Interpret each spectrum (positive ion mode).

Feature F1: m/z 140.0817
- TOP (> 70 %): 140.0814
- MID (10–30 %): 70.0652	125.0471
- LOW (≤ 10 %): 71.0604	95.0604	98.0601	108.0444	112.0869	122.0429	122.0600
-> Likely formula C6H9N3O ([M+H]+, ion C6H10N3O+). (p = 0.91). Energy setting: 30.
Annotated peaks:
  140.0814 C6H10N3O+ (precursor)
  112.0869 C5H10N3+ (CO lost)
  98.0601 C5H8NO+ (CH2N2 lost)
  70.0652 C4H8N+ (C2H2N2O lost)

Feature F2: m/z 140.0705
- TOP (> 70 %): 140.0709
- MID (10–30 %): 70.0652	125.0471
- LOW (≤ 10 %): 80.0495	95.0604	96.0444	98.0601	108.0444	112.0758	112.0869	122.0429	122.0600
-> Composition C7H10NO2+; not identified further. Possibly formed in the source. (p = 0.95). Energy setting: 30.
Annotated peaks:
  140.0709 C7H10NO2+ (precursor)
  125.0471 C6H7NO2+•
  122.0600 C7H8NO+ (H2O lost)
  108.0444 C6H6NO+ (CH4O lost)
  98.0601 C5H8NO+ (C2H2O lost)
  96.0444 C5H6NO+ (C2H4O lost)
  70.0652 C4H8N+ (C3H2O2 lost)

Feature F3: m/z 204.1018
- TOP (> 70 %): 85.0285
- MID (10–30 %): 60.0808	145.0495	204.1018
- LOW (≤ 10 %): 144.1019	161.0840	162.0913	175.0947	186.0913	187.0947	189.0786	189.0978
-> Ion formula probably C12H14NO2+. (p = 0.77). Energy setting: 30.
Annotated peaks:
  204.1018 C12H14NO2+ (precursor)
  85.0285 C4H5O2+
